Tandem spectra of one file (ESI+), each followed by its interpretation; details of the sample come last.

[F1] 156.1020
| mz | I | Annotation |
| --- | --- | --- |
| 55.055 | 1 |  |
| 58.066 | 31 | C3H8N+ loss of C5H6O2 |
| 59.931 | 3 |  |
| 63.007 | 1 |  |
| 79.021 | 1 |  |
| 81.034 | 1 | C5H5O+ loss of C3H9NO |
| 83.049 | 2 | C5H7O+ loss of C3H7NO |
| 85.076 | 1 |  |
| 95.951 | 1 |  |
| 110.071 | 1 |  |
| 113.060 | 3 | C6H9O2+ loss of C2H5N |
| 124.076 | 2 | C7H10NO+ loss of CH4O |
| 125.934 | 1 |  |
| 138.066 | 2 |  |
| 139.923 | 3 |  |
| 140.931 | 1 |  |
| 156.102 | 100 | C8H14NO2+ precursor |
ID: Composition C8H14NO2+; not identified further. Retention time: 0.5 min.

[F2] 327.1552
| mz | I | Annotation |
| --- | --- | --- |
| 58.066 | 10 | C3H8N+ |
| 70.065 | 5 | C4H8N+ |
| 74.060 | 9 | C3H8NO+ |
| 79.054 | 4 | C6H7+ |
| 91.054 | 16 | C7H7+ |
| 105.070 | 7 | C8H9+ |
| 107.049 | 27 | C7H7O+ |
| 109.065 | 5 | C7H9O+ |
| 110.060 | 5 | C6H8NO+ |
| 118.050 | 5 | C4H8NO3+ |
| 119.086 | 27 | C9H11+ |
| 129.070 | 21 | C10H9+ loss of C5H14N2O6 |
| 136.112 | 5 | C9H14N+ loss of C6H9NO6 |
| 145.064 | 9 |  |
| 146.045 | 9 | C5H8NO4+ loss of C10H15NO2 |
| 146.096 | 54 | C10H12N+ loss of C5H11NO6 |
| 147.080 | 91 | C10H11O+ loss of C5H12N2O5 |
| 155.081 | 4 |  |
| 164.107 | 100 | C10H14NO+ loss of C5H9NO5 |
| 165.091 | 57 | C10H13O2+ loss of C5H10N2O4 |
| 182.117 | 41 | C10H16NO2+ loss of C5H7NO4 |
| 201.087 | 4 | C8H13N2O4+ loss of C7H10O2 |
| 228.102 | 5 | C14H14NO2+ loss of CH9NO4 |
| 246.113 | 10 | C14H16NO3+ loss of CH7NO3 |
| 291.134 | 37 | C15H19N2O4+ loss of 2 H2O |
| 309.144 | 83 | C15H21N2O5+ loss of H2O |
| 310.128 | 5 | C15H20NO6+ loss of NH3 |
| 327.155 | 15 | C15H23N2O6+ precursor |
ID: 4-amino-2-hydroxy-5-[[1-hydroxy-1-(5-oxo-6-bicyclo[4.1.0]hept-3-enyl)propan-2-yl]amino]-5-oxopentanoic acid, C15H22N2O6, [M+H]+, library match (level 2). SMILES CC(N=C(O)C(N)CC(O)C(=O)O)C(O)C12CC1CC=CC2=O The spectrum does not separate it from CC(NC(=O)C(N)CC(O)C(=O)O)C(O)C12CC1C=CCC2=O. Compound class: Organic acids and derivatives > Carboxylic acids and derivatives. Retention time: 0.5 min.

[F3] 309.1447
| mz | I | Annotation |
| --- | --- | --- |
| 61.011 | 3 |  |
| 70.065 | 4 | C4H8N+ |
| 84.081 | 3 |  |
| 84.960 | 5 |  |
| 91.054 | 6 | C7H7+ |
| 105.070 | 4 | C8H9+ |
| 107.049 | 13 | C7H7O+ |
| 119.086 | 21 | C9H11+ loss of C6H10N2O5 |
| 121.065 | 13 | C8H9O+ loss of C7H12N2O4 |
| 129.070 | 14 | C10H9+ loss of C5H12N2O5 |
| 136.975 | 4 |  |
| 145.063 | 7 |  |
| 146.096 | 36 | C10H12N+ loss of C5H9NO5 |
| 147.080 | 100 | C10H11O+ loss of C5H10N2O4 |
| 154.985 | 6 |  |
| 159.006 | 9 |  |
| 164.107 | 47 | C10H14NO+ loss of C5H7NO4 |
| 165.091 | 18 | C10H13O2+ loss of C5H8N2O3 |
| 192.911 | 4 |  |
| 201.087 | 5 | C8H13N2O4+ loss of C7H8O |
| 228.102 | 5 | C14H14NO2+ loss of CH7NO3 |
| 246.113 | 3 |  |
| 248.900 | 8 |  |
| 248.977 | 3 |  |
| 265.048 | 4 |  |
| 266.912 | 4 |  |
| 291.132 | 20 |  |
| 309.144 | 40 | C15H21N2O5+ precursor |
ID: Composition C15H21N2O5+; not identified further. Likely class: Carboxylic acids and derivatives. Co-elutes with F2, which gives this ion as a fragment: possibly formed in the source. Retention time: 0.6 min.

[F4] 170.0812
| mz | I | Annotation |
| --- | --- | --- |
| 78.013 | 4 |  |
| 79.021 | 3 |  |
| 82.065 | 5 | C5H8N+ loss of C3H4O3 |
| 83.049 | 2 |  |
| 86.060 | 4 | C4H8NO+ loss of C4H4O2 |
| 100.076 | 100 | C5H10NO+ loss of C3H2O2 |
| 110.060 | 5 | C6H8NO+ loss of C2H4O2 |
| 111.044 | 2 |  |
| 116.005 | 4 |  |
| 124.076 | 3 |  |
| 128.071 | 88 | C6H10NO2+ loss of C2H2O |
| 142.086 | 55 | C7H12NO2+ loss of CO |
| 152.071 | 4 | C8H10NO2+ loss of H2O |
| 154.926 | 2 |  |
| 170.081 | 35 | C8H12NO3+ precursor |
ID: Composition C8H12NO3+; not identified further. Retention time: 0.6 min.
Structure candidates for C8H13NO4 [M+H-H2O]+, most likely first: 0.12 Alaremycin 2, CC(=O)NC(C)C(=O)CCC(=O)O; 0.04 4-acetamido-5-oxohexanoic acid, CC(=O)NC(CCC(=O)O)C(C)=O; 0.03 2-acetamido-5-oxohexanoic acid, CC(=O)CCC(NC(C)=O)C(=O)O; 0.81 none of these

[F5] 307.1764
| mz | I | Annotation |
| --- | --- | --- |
| 72.081 | 3 | C4H10N+ |
| 114.103 | 19 | C5H12N3+ (piece *CCCCN=C(N)N) |
| 115.087 | 5 |  |
| 131.129 | 5 | C5H15N4+ (piece *NCCCCN=C(N)N) |
| 145.028 | 13 | C9H5O2+ loss of C6H18N4O |
| 157.108 | 3 |  |
| 177.054 | 100 | C10H9O3+ feruloyl acylium |
| 247.144 | 5 |  |
| 248.128 | 7 |  |
| 290.150 | 14 |  |
| 307.176 | 67 | C15H23N4O3+ precursor |
ID: Level 2: Feruloyl agmatine | C15H22N4O3 | [M+H]+ | COc1cc(C=CC(=O)NCCCCN=C(N)N)ccc1O. Class: Cinnamic acids and derivatives. Retention time: 0.7 min.

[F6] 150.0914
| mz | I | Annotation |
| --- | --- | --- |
| 58.066 | 2 | C3H8N+ loss of C6H4O |
| 61.011 | 2 |  |
| 71.929 | 2 |  |
| 72.937 | 4 |  |
| 79.054 | 6 | C6H7+ loss of C3H5NO |
| 80.050 | 1 | C5H6N+ loss of C4H6O |
| 81.070 | 9 | C6H9+ loss of C3H3NO |
| 90.948 | 4 |  |
| 93.033 | 2 | C6H5O+ loss of C3H7N |
| 94.029 | 1 | C5H4NO+ loss of C4H8 |
| 105.070 | 12 | C8H9+ loss of CH3NO |
| 107.000 | 2 |  |
| 107.049 | 8 | C7H7O+ loss of C2H5N |
| 107.073 | 4 |  |
| 108.017 | 4 |  |
| 108.045 | 4 | C6H6NO+ loss of C3H6 |
| 108.081 | 13 | C7H10N+ loss of C2H2O |
| 109.015 | 3 |  |
| 109.065 | 16 | C7H9O+ loss of C2H3N |
| 116.005 | 5 |  |
| 116.909 | 4 |  |
| 122.096 | 7 | C8H12N+ loss of CO |
| 132.081 | 12 | C9H10N+ loss of H2O |
| 133.065 | 10 | C9H9O+ loss of NH3 |
| 134.060 | 2 | C8H8NO+ loss of CH4 |
| 134.920 | 7 |  |
| 135.068 | 1 |  |
| 150.091 | 100 | C9H12NO+ precursor |
ID: Composition C9H12NO+; not identified further. Retention time: 0.7 min.

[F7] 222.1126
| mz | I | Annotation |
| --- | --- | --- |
| 61.011 | 1 |  |
| 62.019 | 3 |  |
| 84.960 | 2 |  |
| 101.054 | 1 |  |
| 117.915 | 1 |  |
| 121.065 | 3 |  |
| 133.065 | 1 |  |
| 135.080 | 1 |  |
| 152.947 | 1 |  |
| 160.076 | 2 |  |
| 161.002 | 4 |  |
| 162.006 | 4 |  |
| 162.973 | 1 |  |
| 163.074 | 1 |  |
| 164.107 | 3 | C10H14NO+ loss of C2H2O2 |
| 165.055 | 3 | C9H9O3+ loss of C3H7N |
| 175.076 | 1 |  |
| 179.070 | 38 | C10H11O3+ loss of C2H5N |
| 180.984 | 3 |  |
| 181.148 | 1 |  |
| 191.070 | 3 | C11H11O3+ loss of CH5N |
| 192.102 | 4 | C11H14NO2+ loss of CH2O |
| 192.957 | 1 |  |
| 193.086 | 22 | C11H13O3+ loss of CH3N |
| 205.086 | 3 | C12H13O3+ loss of NH3 |
| 206.984 | 1 |  |
| 222.113 | 100 | C12H16NO3+ precursor |
ID: Level 3: C12H15NO3 | [M+H]+ | hydrocotarnine or isomer | COc1c2c(cc3c1OCO3)CCN(C)C2. (Tetrahydroisoquinolines). Retention time: 0.8 min.

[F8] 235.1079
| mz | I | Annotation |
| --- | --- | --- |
| 84.044 | 10 | C4H6NO+ loss of C8H9NO2 |
| 106.065 | 100 | C7H8N+ loss of C5H7NO3 |
| 114.055 | 3 |  |
| 142.050 | 3 |  |
| 171.092 | 61 | C11H11N2+ loss of CH2O2 + H2O |
| 172.076 | 3 |  |
| 189.103 | 4 | C11H13N2O+ loss of CH2O2 |
| 190.088 | 3 |  |
| 217.097 | 53 | C12H13N2O2+ loss of H2O |
| 218.081 | 13 | C12H12NO3+ loss of NH3 |
| 235.108 | 29 | C12H15N2O3+ precursor |
ID: Composition C12H15N2O3+; not identified further. Retention time: 0.8 min.

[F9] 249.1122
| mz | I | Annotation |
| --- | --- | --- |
| 128.062 | 3 | C10H8+• |
| 129.070 | 9 | C10H9+ loss of C4H8O4 |
| 131.086 | 13 | C10H11+ loss of C4H6O4 |
| 133.064 | 2 | C9H9O+ loss of C5H8O3 |
| 141.070 | 3 | C11H9+ loss of C3H8O4 |
| 143.085 | 4 | C11H11+ loss of C3H6O4 |
| 144.057 | 3 | C10H8O+• |
| 145.065 | 2 | C10H9O+ loss of C4H8O3 |
| 146.072 | 2 |  |
| 157.065 | 7 | C11H9O+ loss of C3H8O3 |
| 159.081 | 28 | C11H11O+ loss of C3H6O3 |
| 161.096 | 7 | C11H13O+ loss of C3H4O3 |
| 169.076 | 2 |  |
| 170.073 | 4 | C12H10O+• |
| 171.080 | 5 | C12H11O+ loss of C2H6O3 |
| 173.059 | 2 | C11H9O2+ loss of C3H8O2 |
| 175.075 | 2 | C11H11O2+ loss of C3H6O2 |
| 187.075 | 21 | C12H11O2+ loss of C2H6O2 |
| 189.091 | 11 | C12H13O2+ loss of C2H4O2 |
| 199.075 | 4 | C13H11O2+ loss of CH6O2 |
| 203.070 | 2 | C12H11O3+ loss of C2H6O |
| 204.078 | 12 | C12H12O3+• |
| 205.086 | 2 | C12H13O3+ loss of C2H4O |
| 216.079 | 3 | C13H12O3+• |
| 219.101 | 2 | C13H15O3+ loss of CH2O |
| 221.117 | 4 | C13H17O3+ loss of CO |
| 231.101 | 7 | C14H15O3+ loss of H2O |
| 249.112 | 100 | C14H17O4+ precursor |
ID: Composition C14H17O4+; not identified further. Retention time: 0.8 min.

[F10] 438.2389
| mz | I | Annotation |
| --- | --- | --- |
| 72.081 | 4 | C4H10N+ |
| 108.861 | 2 |  |
| 129.139 | 5 | C7H17N2+ |
| 147.044 | 68 | C9H7O2+ |
| 183.014 | 3 |  |
| 186.026 | 3 |  |
| 204.102 | 100 | C12H14NO2+ |
| 218.118 | 7 |  |
| 221.129 | 4 | C12H17N2O2+ |
| 229.890 | 3 |  |
| 275.177 | 10 |  |
| 292.202 | 21 | C16H26N3O2+ loss of C9H6O2 |
| 438.238 | 53 | C25H32N3O4+ precursor |
ID: Tentative: Dicoumaroyl Spermidine (C25H31N3O4, [M+H]+), O=C(C=Cc1ccc(O)cc1)NCCCCNCCCNC(=O)C=Cc1ccc(O)cc1, or a close isomer. Compound class: Benzenoids > Benzene and substituted derivatives. Retention time: 1.0 min.

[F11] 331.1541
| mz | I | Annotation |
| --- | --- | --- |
| 91.054 | 11 | C7H7+ |
| 95.049 | 5 | C6H7O+ |
| 119.049 | 13 | C8H7O+ |
| 129.070 | 7 | C10H9+ |
| 137.060 | 63 | C8H9O2+ loss of C11H14O3 |
| 149.060 | 12 | C9H9O2+ loss of C10H14O3 |
| 151.075 | 100 | C9H11O2+ loss of C10H12O3 |
| 157.065 | 11 | C11H9O+ loss of C8H14O4 |
| 161.060 | 8 | C10H9O2+ loss of C9H14O3 |
| 163.075 | 23 | C10H11O2+ loss of C9H12O3 |
| 165.091 | 5 | C10H13O2+ loss of C9H10O3 |
| 167.085 | 6 | C13H11+ loss of C6H12O5 |
| 174.067 | 5 |  |
| 189.091 | 37 | C12H13O2+ loss of C7H10O3 |
| 195.081 | 15 | C14H11O+ loss of C5H12O4 |
| 207.102 | 6 | C12H15O3+ loss of C7H8O2 |
| 221.060 | 7 |  |
| 221.095 | 8 | C16H13O+ loss of C3H10O4 |
| 223.075 | 9 |  |
| 227.107 | 39 | C15H15O2+ loss of C4H8O3 |
| 249.090 | 7 |  |
| 253.086 | 14 | C16H13O3+ loss of C3H10O2 |
| 253.122 | 17 | C17H17O2+ loss of C2H6O3 |
| 255.102 | 37 | C16H15O3+ loss of C3H8O2 |
| 281.117 | 5 | C18H17O3+ loss of CH6O2 |
| 285.112 | 20 | C17H17O4+ loss of C2H6O |
| 287.128 | 32 | C17H19O4+ loss of C2H4O |
| 313.142 | 7 | C19H21O4+ loss of H2O |
ID: Composition C19H23O5+; not identified further. Retention time: 1.0 min.

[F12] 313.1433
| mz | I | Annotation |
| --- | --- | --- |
| 50.993 | 2 |  |
| 55.896 | 3 |  |
| 56.936 | 3 |  |
| 91.054 | 11 | C7H7+ |
| 95.049 | 3 |  |
| 119.049 | 11 | C8H7O+ loss of C11H14O3 |
| 129.070 | 10 | C10H9+ loss of C9H12O4 |
| 137.060 | 57 | C8H9O2+ loss of C11H12O2 |
| 151.039 | 7 |  |
| 151.075 | 100 | C9H11O2+ loss of C10H10O2 |
| 157.065 | 12 | C11H9O+ loss of C8H12O3 |
| 163.075 | 6 |  |
| 174.068 | 6 |  |
| 175.076 | 6 | C11H11O2+ loss of C8H10O2 |
| 189.091 | 65 | C12H13O2+ loss of C7H8O2 |
| 212.780 | 3 |  |
| 221.097 | 10 |  |
| 249.090 | 6 |  |
| 253.122 | 13 |  |
| 267.065 | 4 |  |
| 281.117 | 9 |  |
| 284.104 | 4 |  |
| 313.143 | 37 | C19H21O4+ precursor |
ID: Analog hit: 1-(4-hydroxy-3-methoxyphenyl)-6-methoxy-2,3-dimethyl-3,4-dihydro-1H-naphthalene-2,7-diol | COc1cc(C2c3cc(O)c(OC)cc3CC(C)C2(C)O)ccc1O | [M+H-H2O]+ | delta -14.0157 | -CH2. That gives C19H21O4+. The formula is firmer than the structure. Retention time: 1.0 min.

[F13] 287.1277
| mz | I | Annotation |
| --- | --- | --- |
| 54.999 | 4 |  |
| 131.049 | 6 | C9H7O+ loss of C8H12O3 |
| 135.080 | 10 | C9H11O+ loss of C8H8O3 |
| 137.023 | 5 | C7H5O3+ loss of C10H14O |
| 137.060 | 31 | C8H9O2+ loss of C9H10O2 |
| 149.059 | 24 | C9H9O2+ loss of C8H10O2 |
| 151.075 | 23 | C9H11O2+ loss of C8H8O2 |
| 163.075 | 40 | C10H11O2+ loss of C7H8O2 |
| 167.085 | 26 | C13H11+ loss of C4H8O4 |
| 195.080 | 59 | C14H11O+ loss of C3H8O3 |
| 209.097 | 9 | C15H13O+ loss of C2H6O3 |
| 212.083 | 7 |  |
| 223.075 | 28 | C15H11O2+ loss of C2H8O2 |
| 227.107 | 100 | C15H15O2+ loss of C2H4O2 |
| 255.101 | 64 | C16H15O3+ loss of CH4O |
| 287.125 | 40 | C17H19O4+ precursor |
ID: Composition C17H19O4+; not identified further. Likely class: Stilbenes. Retention time: 1.0 min.

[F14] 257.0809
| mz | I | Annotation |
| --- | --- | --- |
| 117.033 | 3 | C8H5O+ loss of C7H8O3 |
| 119.049 | 6 | C8H7O+ loss of C7H6O3 |
| 123.044 | 3 | C7H7O2+ loss of C8H6O2 |
| 137.023 | 77 | C7H5O3+ loss of C8H8O |
| 147.044 | 40 | C9H7O2+ loss of C6H6O2 |
| 155.034 | 2 | C7H7O4+ loss of C8H6 |
| 163.039 | 3 | C9H7O3+ loss of C6H6O |
| 211.075 | 8 | C14H11O2+ loss of CH2O2 |
| 239.070 | 9 | C15H11O3+ loss of H2O |
| 242.057 | 3 |  |
| 257.081 | 100 | C15H13O4+ precursor |
ID: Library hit: isoliquiritigenin; C15H12O4; [M+H]+; O=C(C=Cc1ccc(O)cc1)c1ccc(O)cc1O. Could also be Liquiritigenin (O=C1CC(c2ccc(O)cc2)Oc2cc(O)ccc21). Compound class: Phenylpropanoids and polyketides > Linear 1,3-diarylpropanoids. Retention time: 1.0 min.

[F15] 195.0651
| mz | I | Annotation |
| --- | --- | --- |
| 69.034 | 3 |  |
| 79.054 | 3 |  |
| 97.065 | 16 | C6H9O+ loss of C4H2O3 |
| 111.044 | 13 | C6H7O2+ loss of C4H4O2 |
| 111.080 | 8 | C7H11O+ loss of C3O3 |
| 125.023 | 31 | C6H5O3+ loss of C4H6O |
| 125.060 | 100 | C7H9O2+ loss of C3H2O2 |
| 135.044 | 4 | C8H7O2+ loss of C2H4O2 |
| 139.075 | 6 | C8H11O2+ loss of C2O2 |
| 167.070 | 3 |  |
| 195.065 | 8 | C10H11O4+ precursor |
ID: Composition C10H11O4+; not identified further. Likely class: Pyrans. Retention time: 1.1 min.

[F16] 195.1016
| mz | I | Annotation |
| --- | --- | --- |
| 69.034 | 4 | C4H5O+ loss of C7H10O2 |
| 79.054 | 3 |  |
| 82.065 | 5 |  |
| 93.070 | 4 | C7H9+ loss of C4H6O3 |
| 97.065 | 14 | C6H9O+ loss of C5H6O2 |
| 107.086 | 2 |  |
| 111.044 | 14 | C6H7O2+ loss of C5H8O |
| 111.080 | 7 | C7H11O+ loss of C4H4O2 |
| 121.065 | 2 |  |
| 121.101 | 4 |  |
| 125.023 | 29 | C6H5O3+ loss of C5H10 |
| 125.060 | 100 | C7H9O2+ loss of C4H6O |
| 131.085 | 6 | C10H11+ loss of CH2O2 + H2O |
| 135.044 | 5 | C8H7O2+ loss of C3H8O |
| 139.075 | 7 | C8H11O2+ loss of C3H4O |
| 149.096 | 15 | C10H13O+ loss of CH2O2 |
| 167.070 | 4 |  |
| 167.107 | 3 |  |
| 185.005 | 2 |  |
| 195.102 | 10 | C11H15O3+ precursor |
ID: Composition C11H15O3+; not identified further. Retention time: 1.1 min.

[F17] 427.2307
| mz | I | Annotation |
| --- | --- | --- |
| 207.100 | 12 | C10H16NaO3+ |
| 243.120 | 20 | C10H20NaO5+ loss of C10H16O3 |
| 379.372 | 3 |  |
| 427.230 | 100 | C20H36NaO8+ precursor |
ID: Composition C20H36NaO8+; not identified further. Retention time: 1.2 min.

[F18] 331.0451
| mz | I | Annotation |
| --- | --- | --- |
| 74.974 | 3 |  |
| 110.897 | 3 |  |
| 139.121 | 2 |  |
| 151.075 | 4 |  |
| 163.077 | 3 |  |
| 253.013 | 5 |  |
| 255.102 | 3 |  |
| 271.024 | 9 |  |
| 273.040 | 2 | C14H9O6+ loss of C2H2O2 |
| 299.019 | 52 |  |
| 316.022 | 22 | C15H8O8+• |
| 316.058 | 13 |  |
| 331.045 | 100 | C16H11O8+ precursor |
ID: Composition C16H11O8+; not identified further. Retention time: 1.2 min.

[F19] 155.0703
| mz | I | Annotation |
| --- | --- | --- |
| 53.039 | 10 | C4H5+ loss of C4H6O3 |
| 56.965 | 1 |  |
| 65.039 | 1 | C5H5+ loss of C3H6O3 |
| 67.055 | 8 | C5H7+ loss of C3H4O3 |
| 68.997 | 1 | C3HO2+ loss of C5H10O |
| 69.034 | 1 | C4H5O+ loss of C4H6O2 |
| 69.070 | 1 | C5H9+ loss of C3H2O3 |
| 71.050 | 1 | C4H7O+ loss of C4H4O2 |
| 72.937 | 7 |  |
| 79.054 | 2 | C6H7+ loss of C2H4O3 |
| 81.034 | 12 | C5H5O+ loss of C3H6O2 |
| 81.070 | 6 | C6H9+ loss of C2H2O3 |
| 85.029 | 1 | C4H5O2+ loss of C4H6O |
| 85.065 | 2 | C5H9O+ loss of C3H2O2 |
| 90.948 | 4 |  |
| 95.049 | 13 | C6H7O+ loss of C2H4O2 |
| 96.057 | 2 |  |
| 99.080 | 1 | C6H11O+ loss of C2O2 |
| 108.958 | 1 |  |
| 109.065 | 9 | C7H9O+ loss of CH2O2 |
| 112.052 | 1 |  |
| 113.060 | 8 | C6H9O2+ loss of C2H2O |
| 113.964 | 13 |  |
| 123.044 | 6 | C7H7O2+ loss of CH4O |
| 127.075 | 3 | C7H11O2+ loss of CO |
| 131.974 | 7 |  |
| 140.046 | 2 | C7H8O3+• |
| 155.070 | 100 | C8H11O3+ precursor |
ID: Composition C8H11O3+; not identified further. Retention time: 1.3 min.

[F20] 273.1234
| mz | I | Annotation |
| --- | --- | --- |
| 70.065 | 5 | C4H8N+ pyrrolinium (proline/pyrrolidine immonium) |
| 84.960 | 4 |  |
| 107.049 | 92 | C7H7O+ loss of C8H10N2O2 |
| 107.894 | 2 |  |
| 111.092 | 4 | C6H11N2+ loss of C9H6O3 |
| 112.112 | 2 |  |
| 131.946 | 3 |  |
| 139.087 | 35 | C7H11N2O+ loss of C8H6O2 |
| 147.044 | 3 |  |
| 148.076 | 76 | C9H10NO+ loss of C6H7NO2 |
| 153.018 | 5 |  |
| 156.883 | 2 |  |
| 176.070 | 7 | C10H10NO2+ loss of C5H7NO |
| 212.946 | 4 |  |
| 223.849 | 2 |  |
| 245.129 | 100 | C14H17N2O2+ loss of CO |
| 267.929 | 2 |  |
| 273.123 | 74 | C15H17N2O3+ precursor |
ID: 3-[(4-hydroxyphenyl)methylidene]-2-methyl-6,7,8,8a-tetrahydropyrrolo[1,2-a]pyrazine-1,4-dione, C15H16N2O3, [M+H]+, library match (level 2). SMILES CN1C(=O)C2CCCN2C(=O)C1=Cc1ccc(O)cc1. (Carboxylic acids and derivatives). Retention time: 1.4 min.

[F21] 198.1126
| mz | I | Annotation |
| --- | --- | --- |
| 69.034 | 3 |  |
| 72.081 | 4 | C4H10N+ loss of C6H6O3 |
| 105.070 | 4 | C8H9+ loss of C2H7NO3 |
| 110.060 | 13 | C6H8NO+ loss of C4H8O2 |
| 120.081 | 9 | C8H10N+ loss of C2H6O3 |
| 122.073 | 6 |  |
| 124.076 | 5 | C7H10NO+ loss of C3H6O2 |
| 125.023 | 100 | C6H5O3+ loss of C4H11N |
| 127.039 | 24 | C6H7O3+ loss of C4H9N |
| 137.096 | 49 | C9H13O+ loss of CH3NO2 |
| 138.055 | 3 |  |
| 138.091 | 6 | C8H12NO+ loss of C2H4O2 |
| 139.039 | 2 |  |
| 148.076 | 2 |  |
| 152.107 | 36 | C9H14NO+ loss of CH2O2 |
| 154.123 | 2 |  |
| 155.058 | 7 |  |
| 156.066 | 19 | C7H10NO3+ loss of C3H6 |
| 166.086 | 8 | C9H12NO2+ loss of CH4O |
| 180.102 | 3 |  |
| 181.086 | 12 | C10H13O3+ loss of NH3 |
| 198.112 | 33 | C10H16NO3+ precursor |
ID: Composition C10H16NO3+; not identified further. Likely class: Pyrans. May be an in-source fragment. Retention time: 1.5 min.

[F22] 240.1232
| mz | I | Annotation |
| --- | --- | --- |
| 110.060 | 3 | C6H8NO+ loss of C6H10O3 |
| 120.081 | 3 | C8H10N+ loss of C4H8O4 |
| 125.023 | 31 | C6H5O3+ (piece *c1cc(OC)cc(=O)o1) |
| 127.039 | 3 | C6H7O3+ (piece *c1cc(OC)cc(=O)o1) |
| 137.096 | 23 | C9H13O+ loss of C3H5NO3 |
| 152.107 | 10 | C9H14NO+ loss of C3H4O3 |
| 156.066 | 15 | C7H10NO3+ loss of C5H8O |
| 166.086 | 4 | C9H12NO2+ loss of C3H6O2 |
| 180.102 | 3 | C10H14NO2+ loss of C2H4O2 |
| 181.086 | 12 | C10H13O3+ (piece *C(c1cc(OC)cc(=O)o1)C(C)C) |
| 198.076 | 5 | C9H12NO4+ loss of C3H6 |
| 198.112 | 100 | C10H16NO3+ loss of C2H2O |
| 240.123 | 2 | C12H18NO4+ precursor |
ID: N-[1-(4-methoxy-6-oxopyran-2-yl)-2-methylpropyl]acetamide, C12H17NO4, [M+H]+, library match (level 2). SMILES COc1cc(C(NC(C)=O)C(C)C)oc(=O)c1 No standard was run, so an isomer is possible. Compound class: Organoheterocyclic compounds > Pyrans. Retention time: 1.5 min.

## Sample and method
Mass spectrometer: Q Exactive
Run details: material: NIH natural products library pooled plates 8, 10, 18, 20, 28; run type: standard; method: ddMS2 collision energy 10 eV with in-source fragmentation
Data set: IIN - Benchmarking dataset - NIH Natural Products - Dilutions and in-source fragmentation experiments
MassIVE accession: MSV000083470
